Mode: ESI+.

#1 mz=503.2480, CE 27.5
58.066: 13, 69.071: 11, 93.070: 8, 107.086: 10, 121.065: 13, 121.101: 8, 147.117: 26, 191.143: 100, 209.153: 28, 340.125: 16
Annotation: C24H39O11+; most likely C24H38O11 as [M+H]+. No structure assigned.
Assigned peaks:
- 209.153 C13H21O2+
- 191.143 C13H19O+
- 147.117 C11H15+
- 121.101 C9H13+
- 121.065 C8H9O+
- 107.086 C8H11+
- 93.070 C7H9+
- 69.071 C5H9+

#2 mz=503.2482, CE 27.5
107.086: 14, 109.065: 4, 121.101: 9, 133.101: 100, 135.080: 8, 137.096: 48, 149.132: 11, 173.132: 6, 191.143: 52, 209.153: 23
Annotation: The ion is C24H39O11+.
Assigned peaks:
- 209.153 C13H21O2+
- 191.143 C13H19O+
- 173.132 C13H17+
- 149.132 C11H17+
- 137.096 C9H13O+
- 135.080 C9H11O+
- 133.101 C10H13+
- 121.101 C9H13+
- 109.065 C7H9O+
- 107.086 C8H11+

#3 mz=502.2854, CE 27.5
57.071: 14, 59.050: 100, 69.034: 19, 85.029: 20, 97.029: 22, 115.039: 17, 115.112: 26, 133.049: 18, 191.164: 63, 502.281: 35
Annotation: Formula only (level 4): ion C21H44NO12+; adduct uncertain.
Assigned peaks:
- 502.281 C21H44NO12+ (precursor)
- 191.164 C10H23O3+
- 133.049 C5H9O4+
- 115.112 C7H15O+
- 115.039 C5H7O3+
- 97.029 C5H5O2+
- 85.029 C4H5O2+
- 69.034 C4H5O+
- 59.050 C3H7O+
- 57.071 C4H9+

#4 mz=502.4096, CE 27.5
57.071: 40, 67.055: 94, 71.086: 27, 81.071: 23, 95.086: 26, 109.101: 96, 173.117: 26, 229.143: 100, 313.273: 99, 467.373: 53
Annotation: Ion formula probably C28H56NO6+.
Assigned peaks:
- 467.373 C28H51O5+ (H2O + NH3 lost)
- 313.273 C19H37O3+
- 229.143 C12H21O4+
- 173.117 C9H17O3+
- 109.101 C8H13+
- 95.086 C7H11+
- 81.071 C6H9+
- 71.086 C5H11+
- 67.055 C5H7+
- 57.071 C4H9+

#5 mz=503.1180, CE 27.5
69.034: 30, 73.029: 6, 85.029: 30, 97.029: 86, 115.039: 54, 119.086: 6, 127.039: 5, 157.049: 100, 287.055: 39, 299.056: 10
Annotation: The ion is C24H23O12+. Likely class: Flavonoids.
Assigned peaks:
- 299.056 C16H11O6+
- 287.055 C15H11O6+
- 157.049 C7H9O4+
- 127.039 C6H7O3+
- 119.086 C9H11+
- 115.039 C5H7O3+
- 97.029 C5H5O2+
- 85.029 C4H5O2+
- 73.029 C3H5O2+
- 69.034 C4H5O+

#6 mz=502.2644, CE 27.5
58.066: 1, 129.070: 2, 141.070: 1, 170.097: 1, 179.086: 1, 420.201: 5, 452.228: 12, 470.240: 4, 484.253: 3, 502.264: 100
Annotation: The ion is C24H40NO10+.
Assigned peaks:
- 502.264 C24H40NO10+ (precursor)
- 484.253 C24H38NO9+ (H2O lost)
- 470.240 C23H36NO9+ (CH4O lost)
- 452.228 C23H34NO8+ (CH6O2 lost)
- 420.201 C22H30NO7+ (C2H10O3 lost)
- 179.086 C14H11+
- 170.097 C12H12N+
- 141.070 C11H9+
- 129.070 C10H9+
- 58.066 C3H8N+

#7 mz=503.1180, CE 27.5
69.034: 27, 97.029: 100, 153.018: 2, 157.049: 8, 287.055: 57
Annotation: C24H23O12+; most likely C24H22O12 as [M+H]+. No structure assigned.
Assigned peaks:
- 287.055 C15H11O6+
- 157.049 C7H9O4+
- 97.029 C5H5O2+
- 69.034 C4H5O+

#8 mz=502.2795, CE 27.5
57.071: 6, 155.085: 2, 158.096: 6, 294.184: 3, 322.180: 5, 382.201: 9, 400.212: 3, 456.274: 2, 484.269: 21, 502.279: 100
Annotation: The ion is C28H40NO7+. Likely class: Prenol lipids.
Assigned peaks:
- 502.279 C28H40NO7+ (precursor)
- 484.269 C28H38NO6+ (H2O lost)
- 456.274 C27H38NO5+ (CH2O2 lost)
- 400.212 C23H30NO5+
- 382.201 C23H28NO4+
- 322.180 C21H24NO2+
- 294.184 C20H24NO+
- 158.096 C11H12N+
- 155.085 C12H11+
- 57.071 C4H9+

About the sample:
Study organism: Aconitum carmichaelii
Instrument: Q Exactive
Title: Reference metabolome of Aconitum carmichaelii, several tissues, redundant spectra removed
